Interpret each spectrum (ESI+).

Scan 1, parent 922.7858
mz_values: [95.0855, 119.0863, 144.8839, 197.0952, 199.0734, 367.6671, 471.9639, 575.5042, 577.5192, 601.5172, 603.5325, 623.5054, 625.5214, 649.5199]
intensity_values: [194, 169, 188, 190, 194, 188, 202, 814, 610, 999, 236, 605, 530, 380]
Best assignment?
[M+NH4]+ of TG 56:7, C59H100O6 (rule-based lipid annotation). Only the total of carbons and double bonds is known. It comes off at 17.0 min.
Annotated peaks: m/z 95.0855 C7H11+ | m/z 119.0863 C9H11+ | m/z 197.0952 C14H13O+ | m/z 575.5042 C37H67O4+ | m/z 577.5192 C37H69O4+ | m/z 601.5172 C39H69O4+ | m/z 603.5325 C39H71O4+ | m/z 649.5199 C43H69O4+

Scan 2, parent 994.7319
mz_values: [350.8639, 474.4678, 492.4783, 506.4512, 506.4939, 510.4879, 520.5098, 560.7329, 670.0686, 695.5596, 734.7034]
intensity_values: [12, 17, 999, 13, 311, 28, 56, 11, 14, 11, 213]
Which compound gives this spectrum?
Not annotated. It comes off at 17.0 min.

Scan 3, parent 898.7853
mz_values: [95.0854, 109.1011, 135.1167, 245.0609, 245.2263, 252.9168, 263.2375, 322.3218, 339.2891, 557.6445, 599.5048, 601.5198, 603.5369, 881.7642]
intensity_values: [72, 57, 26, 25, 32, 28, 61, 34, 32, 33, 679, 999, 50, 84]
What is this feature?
Lipid: TG 54:5 (C57H100O6, [M+NH4]+). It comes off at 17.0 min.
Annotated peaks: m/z 95.0854 C7H11+ | m/z 109.1011 C8H13+ | m/z 263.2375 C18H31O+ | m/z 601.5198 C39H69O4+

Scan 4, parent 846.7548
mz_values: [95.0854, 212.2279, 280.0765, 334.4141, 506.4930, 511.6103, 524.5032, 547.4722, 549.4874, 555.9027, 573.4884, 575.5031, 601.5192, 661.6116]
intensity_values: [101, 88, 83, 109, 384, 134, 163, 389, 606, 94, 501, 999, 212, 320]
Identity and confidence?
Ion formula C53H100NO6+; adduct and structure open. Confidence 0.99. It comes off at 17.1 min.
Annotated peaks: m/z 95.0854 C7H11+ | m/z 506.4930 C33H64NO2+ | m/z 524.5032 C33H66NO3+ | m/z 547.4722 C35H63O4+ | m/z 549.4874 C35H65O4+ | m/z 573.4884 C37H65O4+ | m/z 575.5031 C37H67O4+ | m/z 601.5192 C39H69O4+ | m/z 661.6116 C43H81O4+

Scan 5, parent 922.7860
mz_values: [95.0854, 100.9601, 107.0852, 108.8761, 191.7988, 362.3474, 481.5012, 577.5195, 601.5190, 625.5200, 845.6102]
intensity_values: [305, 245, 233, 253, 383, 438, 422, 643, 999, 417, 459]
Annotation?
Likely formula C59H100O6 ([M+NH4]+, ion C59H104NO6+). Class: Glycerolipids. Confidence 0.95. It comes off at 17.1 min.
Annotated peaks: m/z 95.0854 C7H11+ | m/z 107.0852 C8H11+ | m/z 577.5195 C37H69O4+ | m/z 601.5190 C39H69O4+ | m/z 625.5200 C41H69O4+

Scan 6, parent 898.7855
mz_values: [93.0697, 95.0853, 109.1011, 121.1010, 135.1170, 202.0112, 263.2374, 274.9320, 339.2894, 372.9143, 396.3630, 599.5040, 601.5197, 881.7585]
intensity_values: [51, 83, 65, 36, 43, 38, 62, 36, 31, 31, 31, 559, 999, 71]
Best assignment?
[M+NH4]+ of TG 54:5, C57H100O6 (rule-based lipid annotation). It comes off at 17.1 min.
Annotated peaks: m/z 93.0697 C7H9+ | m/z 95.0853 C7H11+ | m/z 109.1011 C8H13+ | m/z 135.1170 C10H15+ | m/z 263.2374 C18H31O+ | m/z 599.5040 C39H67O4+ | m/z 601.5197 C39H69O4+ | m/z 881.7585 C57H101O6+ (loss of NH3)

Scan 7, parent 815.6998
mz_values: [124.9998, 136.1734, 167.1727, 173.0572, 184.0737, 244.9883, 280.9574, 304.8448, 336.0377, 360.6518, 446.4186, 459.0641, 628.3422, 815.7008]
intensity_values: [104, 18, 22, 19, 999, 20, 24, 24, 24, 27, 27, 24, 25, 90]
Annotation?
sphingomyelin; SM 42:1;O2; C47H95N2O6P; [M+H]+. Only the total of carbons and double bonds is known. It comes off at 17.1 min.
Annotated peaks: m/z 124.9998 C2H6O4P+ | m/z 184.0737 C5H15NO4P+ | m/z 815.7008 C47H96N2O6P+ precursor

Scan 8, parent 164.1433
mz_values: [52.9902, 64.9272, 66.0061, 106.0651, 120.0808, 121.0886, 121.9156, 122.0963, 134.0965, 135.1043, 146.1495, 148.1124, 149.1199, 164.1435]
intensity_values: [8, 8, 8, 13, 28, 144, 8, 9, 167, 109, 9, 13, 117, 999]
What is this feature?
Likely formula C11H17N ([M+H]+, ion C11H18N+). Confidence 0.96. It comes off at 17.1 min.
Annotated peaks: m/z 106.0651 C7H8N+ (loss of C4H10) | m/z 120.0808 C8H10N+ (loss of C3H8) | m/z 121.0886 C8H11N+• | m/z 122.0963 C8H12N+ (loss of C3H6) | m/z 134.0965 C9H12N+ (loss of C2H6) | m/z 135.1043 C9H13N+• | m/z 148.1124 C10H14N+ (loss of CH4) | m/z 149.1199 C10H15N+• | m/z 164.1435 C11H18N+ precursor

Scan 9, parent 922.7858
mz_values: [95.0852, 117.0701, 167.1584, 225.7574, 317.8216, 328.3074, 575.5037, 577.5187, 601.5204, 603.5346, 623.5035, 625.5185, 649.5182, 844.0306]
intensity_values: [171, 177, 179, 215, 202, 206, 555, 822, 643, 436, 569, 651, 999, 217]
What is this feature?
Ion formula C59H104NO6+; adduct and structure open. Class: Glycerolipids. Confidence 1.00. It comes off at 17.1 min.
Annotated peaks: m/z 95.0852 C7H11+ | m/z 117.0701 C9H9+ | m/z 575.5037 C37H67O4+ | m/z 577.5187 C37H69O4+ | m/z 601.5204 C42H67NO+• | m/z 603.5346 C39H71O4+ | m/z 623.5035 C41H67O4+ | m/z 625.5185 C41H69O4+ | m/z 649.5182 C43H69O4+

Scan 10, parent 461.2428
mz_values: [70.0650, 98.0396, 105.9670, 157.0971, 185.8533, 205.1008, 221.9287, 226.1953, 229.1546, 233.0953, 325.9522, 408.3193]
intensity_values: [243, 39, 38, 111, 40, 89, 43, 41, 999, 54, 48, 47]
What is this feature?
Likely formula C20H36N4O6S ([M+H]+, ion C20H37N4O6S+). Confidence 0.98. It comes off at 17.2 min.
Annotated peaks: m/z 70.0650 C4H8N+ | m/z 157.0971 C7H13N2O2+ | m/z 229.1546 C11H21N2O3+
Structure candidates for C20H36N4O6S [M+H]+, most likely first: 6% CSCCC(NC(=O)C(N)C(C)O)C(=O)N1CCCC1C(=O)NC(CC(C)C)C(=O)O (in silico) | 5% CCC(C)C(NC(=O)C1CCCN1C(=O)C(CCSC)NC(=O)C(N)C(C)O)C(=O)O (in silico) | 89% none of these

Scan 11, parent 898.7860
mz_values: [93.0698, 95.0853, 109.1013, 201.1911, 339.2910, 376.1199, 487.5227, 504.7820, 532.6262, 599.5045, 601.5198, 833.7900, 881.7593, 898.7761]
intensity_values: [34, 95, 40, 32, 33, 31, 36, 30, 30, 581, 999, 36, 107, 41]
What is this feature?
Level 3: TG 54:5 | C57H100O6 | [M+NH4]+. Only the total of carbons and double bonds is known. It comes off at 17.2 min.
Annotated peaks: m/z 95.0853 C7H11+ | m/z 109.1013 C8H13+ | m/z 599.5045 C39H67O4+ | m/z 601.5198 C39H69O4+ | m/z 881.7593 C57H101O6+ (loss of NH3) | m/z 898.7761 C57H104NO6+ precursor

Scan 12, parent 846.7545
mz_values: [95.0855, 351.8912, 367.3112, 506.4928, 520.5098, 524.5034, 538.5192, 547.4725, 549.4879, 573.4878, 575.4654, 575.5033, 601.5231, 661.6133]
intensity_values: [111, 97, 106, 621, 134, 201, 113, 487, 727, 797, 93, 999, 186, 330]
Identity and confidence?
Ion formula C53H100NO6+; adduct and structure open. Confidence 0.99. It comes off at 17.2 min.
Annotated peaks: m/z 95.0855 C7H11+ | m/z 506.4928 C33H64NO2+ | m/z 520.5098 C34H66NO2+ | m/z 524.5034 C33H66NO3+ | m/z 538.5192 C34H68NO3+ | m/z 547.4725 C35H63O4+ | m/z 549.4879 C35H65O4+ | m/z 573.4878 C37H65O4+ | m/z 575.4654 C36H63O5+ | m/z 575.5033 C37H67O4+ | m/z 661.6133 C43H81O4+

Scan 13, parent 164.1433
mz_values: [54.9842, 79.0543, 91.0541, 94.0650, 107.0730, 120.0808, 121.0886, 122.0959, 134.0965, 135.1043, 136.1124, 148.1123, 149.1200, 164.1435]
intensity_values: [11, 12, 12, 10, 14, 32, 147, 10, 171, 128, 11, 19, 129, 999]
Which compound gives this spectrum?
Likely formula C11H17N ([M+H]+, ion C11H18N+). Confidence 0.97. It comes off at 17.2 min.
Annotated peaks: m/z 79.0543 C6H7+ (loss of C5H11N) | m/z 91.0541 C7H7+ (loss of C4H11N) | m/z 94.0650 C6H8N+ (loss of C5H10) | m/z 120.0808 C8H10N+ (loss of C3H8) | m/z 121.0886 C8H11N+• | m/z 122.0959 C8H12N+ (loss of C3H6) | m/z 134.0965 C9H12N+ (loss of C2H6) | m/z 135.1043 C9H13N+• | m/z 136.1124 C9H14N+ (loss of C2H4) | m/z 148.1123 C10H14N+ (loss of CH4) | m/z 149.1200 C10H15N+• | m/z 164.1435 C11H18N+ precursor

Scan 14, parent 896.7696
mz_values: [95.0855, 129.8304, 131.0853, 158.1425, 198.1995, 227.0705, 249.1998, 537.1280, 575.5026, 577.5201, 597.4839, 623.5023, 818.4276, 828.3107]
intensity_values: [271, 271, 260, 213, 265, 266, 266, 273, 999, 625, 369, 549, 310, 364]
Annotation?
Lipid: TG 54:6 (C57H98O6, [M+NH4]+). It comes off at 17.2 min.
Annotated peaks: m/z 95.0855 C7H11+ | m/z 131.0853 C10H11+ | m/z 227.0705 C14H11O3+ | m/z 575.5026 C37H67O4+ | m/z 577.5201 C37H69O4+ | m/z 623.5023 C41H67O4+

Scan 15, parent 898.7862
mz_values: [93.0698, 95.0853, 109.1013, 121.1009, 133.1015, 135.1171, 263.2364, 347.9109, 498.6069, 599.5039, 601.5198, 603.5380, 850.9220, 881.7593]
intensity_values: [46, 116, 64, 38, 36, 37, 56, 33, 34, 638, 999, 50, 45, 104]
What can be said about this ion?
[M+NH4]+ of TG 54:5, C57H100O6 (rule-based lipid annotation). It comes off at 17.2 min.
Annotated peaks: m/z 93.0698 C7H9+ | m/z 95.0853 C7H11+ | m/z 109.1013 C8H13+ | m/z 263.2364 C18H31O+ | m/z 599.5039 C39H67O4+ | m/z 601.5198 C39H69O4+ | m/z 881.7593 C57H101O6+ (loss of NH3)

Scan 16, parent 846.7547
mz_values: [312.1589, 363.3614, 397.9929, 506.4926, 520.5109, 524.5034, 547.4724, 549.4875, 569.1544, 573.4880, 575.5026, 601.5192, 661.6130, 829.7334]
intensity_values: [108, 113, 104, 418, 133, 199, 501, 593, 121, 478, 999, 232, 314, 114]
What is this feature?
Ion formula C53H100NO6+; adduct and structure open. Confidence 0.99. It comes off at 17.2 min.
Annotated peaks: m/z 363.3614 C25H47O+ | m/z 506.4926 C33H64NO2+ | m/z 524.5034 C33H66NO3+ | m/z 547.4724 C35H63O4+ | m/z 549.4875 C35H65O4+ | m/z 573.4880 C37H65O4+ | m/z 575.5026 C37H67O4+ | m/z 601.5192 C39H69O4+ | m/z 661.6130 C43H81O4+

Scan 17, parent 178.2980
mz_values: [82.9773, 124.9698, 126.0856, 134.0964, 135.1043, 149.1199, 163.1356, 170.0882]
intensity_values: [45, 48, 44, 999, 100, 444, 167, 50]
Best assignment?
No confident match or formula. It comes off at 17.2 min.

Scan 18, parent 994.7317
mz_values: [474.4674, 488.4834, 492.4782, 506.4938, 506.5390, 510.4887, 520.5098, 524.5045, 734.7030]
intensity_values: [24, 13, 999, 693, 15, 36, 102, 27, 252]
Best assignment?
Not annotated. It comes off at 17.3 min.

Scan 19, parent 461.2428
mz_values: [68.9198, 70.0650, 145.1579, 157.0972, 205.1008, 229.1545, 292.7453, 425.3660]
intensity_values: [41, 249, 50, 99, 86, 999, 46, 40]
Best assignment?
Likely formula C20H36N4O6S ([M+H]+, ion C20H37N4O6S+). Confidence 0.99. It comes off at 17.3 min.
Annotated peaks: m/z 70.0650 C4H8N+ | m/z 145.1579 C9H21O+ | m/z 157.0972 C7H13N2O2+ | m/z 229.1545 C11H21N2O3+
Structure candidates for C20H36N4O6S [M+H]+, most likely first: 6% CSCCC(NC(=O)C(N)C(C)O)C(=O)N1CCCC1C(=O)NC(CC(C)C)C(=O)O (in silico) | 5% CCC(C)C(NC(=O)C1CCCN1C(=O)C(CCSC)NC(=O)C(N)C(C)O)C(=O)O (in silico) | 89% none of these

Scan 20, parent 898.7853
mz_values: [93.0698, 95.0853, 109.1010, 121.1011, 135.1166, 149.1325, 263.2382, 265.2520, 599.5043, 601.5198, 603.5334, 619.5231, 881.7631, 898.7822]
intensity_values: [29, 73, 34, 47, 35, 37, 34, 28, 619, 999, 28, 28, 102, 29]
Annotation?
triacylglycerol; TG 54:5; C57H100O6; [M+NH4]+. It comes off at 17.3 min.
Annotated peaks: m/z 95.0853 C7H11+ | m/z 121.1011 C9H13+ | m/z 599.5043 C39H67O4+ | m/z 601.5198 C39H69O4+ | m/z 898.7822 C57H104NO6+ precursor

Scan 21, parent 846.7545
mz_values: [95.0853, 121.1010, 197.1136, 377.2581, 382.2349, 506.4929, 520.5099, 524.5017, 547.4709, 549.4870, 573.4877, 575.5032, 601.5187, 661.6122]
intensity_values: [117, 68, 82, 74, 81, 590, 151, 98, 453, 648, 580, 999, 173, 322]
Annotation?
Ion formula C53H100NO6+; adduct and structure open. Confidence 0.99. It comes off at 17.3 min.
Annotated peaks: m/z 95.0853 C7H11+ | m/z 121.1010 C9H13+ | m/z 506.4929 C33H64NO2+ | m/z 520.5099 C34H66NO2+ | m/z 547.4709 C35H63O4+ | m/z 549.4870 C35H65O4+ | m/z 573.4877 C37H65O4+ | m/z 575.5032 C37H67O4+ | m/z 601.5187 C39H69O4+ | m/z 661.6122 C43H81O4+

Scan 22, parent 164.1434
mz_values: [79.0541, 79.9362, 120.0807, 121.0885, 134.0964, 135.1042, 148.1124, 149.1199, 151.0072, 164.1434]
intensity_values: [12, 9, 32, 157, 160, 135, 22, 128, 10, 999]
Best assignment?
Likely formula C11H17N ([M+H]+, ion C11H18N+). Confidence 0.97. It comes off at 17.3 min.
Annotated peaks: m/z 79.0541 C6H7+ (loss of C5H11N) | m/z 120.0807 C8H10N+ (loss of C3H8) | m/z 121.0885 C8H11N+• | m/z 134.0964 C9H12N+ (loss of C2H6) | m/z 135.1042 C9H13N+• | m/z 148.1124 C10H14N+ (loss of CH4) | m/z 149.1199 C10H15N+• | m/z 164.1434 C11H18N+ precursor

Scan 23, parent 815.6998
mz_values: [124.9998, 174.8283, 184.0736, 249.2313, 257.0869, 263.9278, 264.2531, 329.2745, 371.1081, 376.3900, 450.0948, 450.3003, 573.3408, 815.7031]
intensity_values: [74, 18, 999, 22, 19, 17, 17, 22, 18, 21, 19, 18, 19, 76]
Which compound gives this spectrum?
Lipid: SM 42:1;O2 (C47H95N2O6P, [M+H]+). Sum composition; the individual chains are not resolved. It comes off at 17.3 min.
Annotated peaks: m/z 124.9998 C2H6O4P+ | m/z 184.0736 C5H15NO4P+ | m/z 815.7031 C47H96N2O6P+ precursor

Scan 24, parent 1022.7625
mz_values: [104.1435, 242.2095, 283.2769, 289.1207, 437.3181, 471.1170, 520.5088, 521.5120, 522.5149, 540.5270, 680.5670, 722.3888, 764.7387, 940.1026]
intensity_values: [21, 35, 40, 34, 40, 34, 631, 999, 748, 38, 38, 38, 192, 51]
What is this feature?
Unassigned. It comes off at 17.3 min.

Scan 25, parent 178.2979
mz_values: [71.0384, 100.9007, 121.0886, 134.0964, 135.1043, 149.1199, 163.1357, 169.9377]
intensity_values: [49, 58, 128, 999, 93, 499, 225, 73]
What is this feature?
No annotation. It comes off at 17.3 min.

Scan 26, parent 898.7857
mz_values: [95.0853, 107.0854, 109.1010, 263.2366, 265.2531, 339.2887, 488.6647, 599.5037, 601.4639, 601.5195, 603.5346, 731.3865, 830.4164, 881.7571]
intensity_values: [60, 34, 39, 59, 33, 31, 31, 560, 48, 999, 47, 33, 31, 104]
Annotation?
triacylglycerol; TG 54:5; C57H100O6; [M+NH4]+. Sum composition; the individual chains are not resolved. It comes off at 17.3 min.
Annotated peaks: m/z 95.0853 C7H11+ | m/z 263.2366 C18H31O+ | m/z 599.5037 C39H67O4+ | m/z 601.5195 C39H69O4+ | m/z 603.5346 C39H71O4+ | m/z 881.7571 C57H101O6+ (loss of NH3)

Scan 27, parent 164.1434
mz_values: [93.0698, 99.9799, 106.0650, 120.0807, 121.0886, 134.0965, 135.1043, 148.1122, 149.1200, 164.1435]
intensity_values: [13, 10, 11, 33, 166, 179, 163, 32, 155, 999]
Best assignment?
Likely formula C11H17N ([M+H]+, ion C11H18N+). Class: Pyridines and derivatives. Confidence 0.97. It comes off at 17.3 min.
Annotated peaks: m/z 93.0698 C7H9+ (loss of C4H9N) | m/z 106.0650 C7H8N+ (loss of C4H10) | m/z 120.0807 C8H10N+ (loss of C3H8) | m/z 121.0886 C8H11N+• | m/z 134.0965 C9H12N+ (loss of C2H6) | m/z 135.1043 C9H13N+• | m/z 148.1122 C10H14N+ (loss of CH4) | m/z 149.1200 C10H15N+• | m/z 164.1435 C11H18N+ precursor

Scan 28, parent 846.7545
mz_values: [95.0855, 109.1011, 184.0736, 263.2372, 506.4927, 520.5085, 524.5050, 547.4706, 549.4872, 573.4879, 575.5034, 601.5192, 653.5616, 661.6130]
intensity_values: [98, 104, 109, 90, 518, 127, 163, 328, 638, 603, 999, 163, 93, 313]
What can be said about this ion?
Ion formula C53H100NO6+; adduct and structure open. Confidence 0.99. It comes off at 17.3 min.
Annotated peaks: m/z 95.0855 C7H11+ | m/z 109.1011 C8H13+ | m/z 184.0736 C9H12O4+• | m/z 263.2372 C18H31O+ | m/z 506.4927 C33H64NO2+ | m/z 520.5085 C34H66NO2+ | m/z 547.4706 C35H63O4+ | m/z 549.4872 C35H65O4+ | m/z 573.4879 C37H65O4+ | m/z 575.5034 C37H67O4+ | m/z 601.5192 C39H69O4+ | m/z 661.6130 C43H81O4+

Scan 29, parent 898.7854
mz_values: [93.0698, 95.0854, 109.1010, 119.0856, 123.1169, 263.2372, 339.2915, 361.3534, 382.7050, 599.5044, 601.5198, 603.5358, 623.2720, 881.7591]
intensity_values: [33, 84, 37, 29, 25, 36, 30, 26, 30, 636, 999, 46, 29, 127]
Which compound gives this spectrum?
[M+NH4]+ of TG 54:5, C57H100O6 (rule-based lipid annotation). Only the total of carbons and double bonds is known. It comes off at 17.4 min.
Annotated peaks: m/z 95.0854 C7H11+ | m/z 599.5044 C39H67O4+ | m/z 601.5198 C39H69O4+ | m/z 603.5358 C39H71O4+ | m/z 881.7591 C57H101O6+ (loss of NH3)

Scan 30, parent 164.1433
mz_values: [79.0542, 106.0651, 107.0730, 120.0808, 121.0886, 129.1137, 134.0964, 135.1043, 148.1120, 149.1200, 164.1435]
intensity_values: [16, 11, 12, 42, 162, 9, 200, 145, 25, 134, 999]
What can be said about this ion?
Likely formula C11H17N ([M+H]+, ion C11H18N+). Confidence 0.97. It comes off at 17.4 min.
Annotated peaks: m/z 79.0542 C6H7+ (loss of C5H11N) | m/z 106.0651 C7H8N+ (loss of C4H10) | m/z 120.0808 C8H10N+ (loss of C3H8) | m/z 121.0886 C8H11N+• | m/z 134.0964 C9H12N+ (loss of C2H6) | m/z 135.1043 C9H13N+• | m/z 148.1120 C10H14N+ (loss of CH4) | m/z 149.1200 C10H15N+• | m/z 164.1435 C11H18N+ precursor

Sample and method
MS platform: Orbitrap Fusion Lumos
Preparation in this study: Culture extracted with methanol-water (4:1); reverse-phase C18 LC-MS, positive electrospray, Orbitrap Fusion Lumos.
Run details: run type: pooled QC; method: C18 reverse phase, positive ESI, Orbitrap Fusion Lumos
Data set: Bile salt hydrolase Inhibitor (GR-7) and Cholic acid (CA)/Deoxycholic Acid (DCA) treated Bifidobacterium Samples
